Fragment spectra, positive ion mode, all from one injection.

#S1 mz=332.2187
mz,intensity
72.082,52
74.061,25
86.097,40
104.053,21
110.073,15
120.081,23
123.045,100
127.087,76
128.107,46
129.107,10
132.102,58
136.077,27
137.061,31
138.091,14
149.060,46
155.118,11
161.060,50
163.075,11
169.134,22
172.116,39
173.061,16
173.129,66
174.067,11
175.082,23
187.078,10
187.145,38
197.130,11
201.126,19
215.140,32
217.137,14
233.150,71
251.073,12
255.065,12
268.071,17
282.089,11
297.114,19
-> Ion C15H30N3O5+, likely [M+H]+ of C15H29N3O5; structure open. It comes off at 3.0 min.
Assigned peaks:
- m/z 72.082 C4H10N+
- m/z 74.061 C3H8NO+
- m/z 86.097 C5H12N+
- m/z 110.073 C5H8N3+
- m/z 120.081 C8H10N+
- m/z 123.045 C7H7O2+
- m/z 127.087 C6H11N2O+
- m/z 128.107 C7H14NO+
- m/z 132.102 C6H14NO2+
- m/z 136.077 C8H10NO+
- m/z 137.061 C8H9O2+
- m/z 138.091 C8H12NO+
- m/z 149.060 C9H9O2+
- m/z 155.118 C8H15N2O+
- m/z 161.060 C10H9O2+
- m/z 163.075 C10H11O2+
- m/z 169.134 C9H17N2O+
- m/z 173.061 C11H9O2+
- m/z 173.129 C8H17N2O2+
- m/z 174.067 C9H8N3O+
- m/z 187.145 C9H19N2O2+
- m/z 197.130 C10H17N2O2+
- m/z 215.140 C10H19N2O3+
- m/z 233.150 C10H21N2O4+ loss of C5H9NO
Ranked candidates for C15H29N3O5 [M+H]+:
- Thr-Val-Leu, CC(C)CC(NC(=O)C(NC(=O)C(N)C(C)O)C(C)C)C(=O)O (0.08)
- Val-Thr-Ile, CCC(C)C(NC(=O)C(NC(=O)C(N)C(C)C)C(C)O)C(=O)O (0.05)
- other (0.87)

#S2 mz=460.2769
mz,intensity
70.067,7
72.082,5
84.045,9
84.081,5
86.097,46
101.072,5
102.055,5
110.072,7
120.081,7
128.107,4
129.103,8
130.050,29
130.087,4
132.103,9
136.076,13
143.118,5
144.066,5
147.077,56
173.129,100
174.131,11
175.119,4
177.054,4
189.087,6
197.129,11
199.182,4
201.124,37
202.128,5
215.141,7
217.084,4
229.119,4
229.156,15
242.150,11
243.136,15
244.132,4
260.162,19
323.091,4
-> Ion C20H38N5O7+, likely [M+H]+ of C20H37N5O7; structure open. It comes off at 3.0 min.
Assigned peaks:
- m/z 70.067 C4H8N+
- m/z 72.082 C4H10N+
- m/z 84.045 C4H6NO+
- m/z 84.081 C5H10N+
- m/z 86.097 C5H12N+
- m/z 101.072 C4H9N2O+
- m/z 102.055 C4H8NO2+
- m/z 110.072 C5H8N3+
- m/z 120.081 C8H10N+
- m/z 128.107 C7H14NO+
- m/z 129.103 C6H13N2O+
- m/z 130.050 C5H8NO3+
- m/z 130.087 C6H12NO2+
- m/z 132.103 C6H14NO2+
- m/z 136.076 C8H10NO+
- m/z 143.118 C7H15N2O+
- m/z 144.066 C6H10NO3+
- m/z 147.077 C5H11N2O3+
- m/z 173.129 C8H17N2O2+
- m/z 175.119 C6H15N4O2+
- m/z 177.054 C10H9O3+
- m/z 189.087 C7H13N2O4+
- m/z 197.129 C10H17N2O2+
- m/z 201.124 C9H17N2O3+
- m/z 215.141 C10H19N2O3+
- m/z 217.084 C8H13N2O5+
- m/z 229.119 C10H17N2O4+
- m/z 229.156 C11H21N2O3+
- m/z 242.150 C11H20N3O3+
- m/z 243.136 C11H19N2O4+
- m/z 260.162 C11H22N3O4+

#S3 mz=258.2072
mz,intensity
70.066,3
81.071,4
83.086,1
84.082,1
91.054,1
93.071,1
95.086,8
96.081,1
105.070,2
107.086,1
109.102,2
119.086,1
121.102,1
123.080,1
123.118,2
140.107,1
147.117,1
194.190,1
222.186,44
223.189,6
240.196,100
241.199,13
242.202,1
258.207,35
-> Ion C14H28NO3+, likely [M+H]+ of C14H27NO3; structure open. It comes off at 3.2 min.
Assigned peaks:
- m/z 81.071 C6H9+
- m/z 95.086 C7H11+
- m/z 222.186 C14H24NO+ loss of 2 H2O
- m/z 240.196 C14H26NO2+ loss of H2O
- m/z 258.207 C14H28NO3+ precursor
Ranked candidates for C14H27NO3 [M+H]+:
- CC1NC(CCCCCCCC(=O)O)CCC1O (0.21)
- other (0.79)

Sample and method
Organism: Mus musculus
MS platform: maXis
Preparation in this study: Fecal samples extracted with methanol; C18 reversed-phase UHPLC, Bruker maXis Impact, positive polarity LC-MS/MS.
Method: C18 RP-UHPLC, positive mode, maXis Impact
Extract: methanol
Material: feces
Study: SEED Mouse Fecal
Accession: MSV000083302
